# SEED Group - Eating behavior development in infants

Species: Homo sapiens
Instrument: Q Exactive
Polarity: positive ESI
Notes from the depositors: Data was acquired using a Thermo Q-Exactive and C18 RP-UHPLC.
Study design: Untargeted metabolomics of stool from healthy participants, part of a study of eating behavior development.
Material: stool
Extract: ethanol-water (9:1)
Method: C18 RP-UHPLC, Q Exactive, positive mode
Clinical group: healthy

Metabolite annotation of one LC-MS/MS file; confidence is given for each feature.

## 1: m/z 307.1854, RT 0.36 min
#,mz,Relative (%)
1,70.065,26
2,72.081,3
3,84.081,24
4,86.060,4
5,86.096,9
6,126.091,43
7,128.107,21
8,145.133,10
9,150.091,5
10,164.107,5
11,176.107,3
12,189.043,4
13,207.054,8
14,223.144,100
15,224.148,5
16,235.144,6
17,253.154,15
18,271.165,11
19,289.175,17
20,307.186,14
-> Likely formula C13H26N2O6 ([M+H]+, ion C13H27N2O6+).
Peaks:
- 307.186 = C13H27N2O6+ precursor
- 289.175 = C13H25N2O5+ (loss of H2O)
- 271.165 = C13H23N2O4+ (loss of 2 H2O)
- 253.154 = C13H21N2O3+ (loss of 3 H2O)
- 235.144 = C13H19N2O2+ (loss of H8O4)
- 223.144 = C12H19N2O2+ (loss of CH8O4)
- 164.107 = C10H14NO+
- 150.091 = C9H12NO+
- 145.133 = C7H17N2O+
- 128.107 = C7H14NO+
- 126.091 = C7H12NO+
- 86.096 = C5H12N+
- 86.060 = C4H8NO+
- 84.081 = C5H10N+
- 70.065 = C4H8N+
Chance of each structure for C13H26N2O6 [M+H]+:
- 0.22 CC(=O)NCCCCCNCC(=O)C(O)C(O)C(O)CO (in silico)
- 0.78 not listed

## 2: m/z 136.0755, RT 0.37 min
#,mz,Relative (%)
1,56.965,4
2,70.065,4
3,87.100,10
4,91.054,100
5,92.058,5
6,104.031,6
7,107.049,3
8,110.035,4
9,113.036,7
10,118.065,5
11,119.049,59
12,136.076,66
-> Ion formula C8H10NO+; adduct and structure open.
Peaks:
- 136.076 = C8H10NO+ precursor
- 119.049 = C8H7O+ (loss of NH3)
- 118.065 = C8H8N+ (loss of H2O)
- 91.054 = C7H7+ (loss of CH3NO)
- 70.065 = C4H8N+ (loss of C4H2O)

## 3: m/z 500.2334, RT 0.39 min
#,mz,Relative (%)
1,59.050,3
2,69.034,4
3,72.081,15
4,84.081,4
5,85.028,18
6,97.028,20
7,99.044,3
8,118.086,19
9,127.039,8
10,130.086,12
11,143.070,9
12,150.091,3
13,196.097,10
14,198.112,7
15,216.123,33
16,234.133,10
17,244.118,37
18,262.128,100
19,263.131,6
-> Ion formula C20H38NO13+; adduct and structure open.
Peaks:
- 262.128 = C11H20NO6+
- 244.118 = C11H18NO5+
- 234.133 = C10H20NO5+
- 216.123 = C10H18NO4+
- 198.112 = C10H16NO3+
- 196.097 = C10H14NO3+
- 143.070 = C7H11O3+
- 130.086 = C6H12NO2+
- 127.039 = C6H7O3+
- 118.086 = C5H12NO2+
- 97.028 = C5H5O2+
- 85.028 = C4H5O2+
- 84.081 = C5H10N+
- 72.081 = C4H10N+

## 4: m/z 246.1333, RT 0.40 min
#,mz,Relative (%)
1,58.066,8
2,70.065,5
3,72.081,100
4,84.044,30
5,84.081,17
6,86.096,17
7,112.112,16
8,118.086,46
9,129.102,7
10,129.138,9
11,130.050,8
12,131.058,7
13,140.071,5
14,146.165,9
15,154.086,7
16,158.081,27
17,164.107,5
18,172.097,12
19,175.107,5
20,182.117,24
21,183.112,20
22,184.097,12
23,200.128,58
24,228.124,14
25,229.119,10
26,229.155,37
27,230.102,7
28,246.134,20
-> Ion formula C11H20NO5+; adduct and structure open.
Peaks:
- 246.134 = C11H20NO5+ precursor
- 230.102 = C10H16NO5+ (loss of CH4)
- 228.124 = C11H18NO4+ (loss of H2O)
- 200.128 = C10H18NO3+ (loss of CH2O2)
- 184.097 = C9H14NO3+ (loss of C2H6O2)
- 182.117 = C10H16NO2+ (loss of CH2O2 + H2O)
- 172.097 = C8H14NO3+ (loss of C3H6O2)
- 164.107 = C10H14NO+ (loss of CH6O4)
- 158.081 = C7H12NO3+ (loss of C4H8O2)
- 154.086 = C8H12NO2+ (loss of C3H8O3)
- 140.071 = C7H10NO2+
- 130.050 = C5H8NO3+
- 118.086 = C5H12NO2+
- 112.112 = C7H14N+
- 86.096 = C5H12N+
- 84.081 = C5H10N+
- 84.044 = C4H6NO+
- 72.081 = C4H10N+
- 70.065 = C4H8N+
- 58.066 = C3H8N+

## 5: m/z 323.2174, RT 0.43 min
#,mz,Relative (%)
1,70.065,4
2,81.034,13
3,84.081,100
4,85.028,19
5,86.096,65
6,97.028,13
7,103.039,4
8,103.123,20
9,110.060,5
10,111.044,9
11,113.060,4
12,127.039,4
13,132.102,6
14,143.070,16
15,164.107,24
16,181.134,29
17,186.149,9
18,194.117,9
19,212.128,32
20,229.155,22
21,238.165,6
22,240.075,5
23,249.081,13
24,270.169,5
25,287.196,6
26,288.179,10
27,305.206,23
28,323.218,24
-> Tentative composition C14H31N2O6+.
Peaks:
- 323.218 = C14H31N2O6+ precursor
- 305.206 = C14H29N2O5+ (loss of H2O)
- 288.179 = C14H26NO5+ (loss of H2O + NH3)
- 287.196 = C14H27N2O4+ (loss of 2 H2O)
- 238.165 = C10H24NO5+ (loss of C4H7NO)
- 229.155 = C11H21N2O3+ (loss of C3H10O3)
- 212.128 = C11H18NO3+
- 194.117 = C11H16NO2+
- 186.149 = C10H20NO2+
- 164.107 = C10H14NO+
- 143.070 = C7H11O3+
- 132.102 = C6H14NO2+
- 127.039 = C6H7O3+
- 111.044 = C6H7O2+
- 110.060 = C6H8NO+
- 103.123 = C5H15N2+
- 103.039 = C4H7O3+
- 97.028 = C5H5O2+
- 86.096 = C5H12N+
- 85.028 = C4H5O2+
- 84.081 = C5H10N+
- 81.034 = C5H5O+
- 70.065 = C4H8N+
Chance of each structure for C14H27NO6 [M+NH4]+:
- 0.10 amiprilose, CN(C)CCCOC1C(C(O)CO)OC2OC(C)(C)OC21
- 0.90 not listed
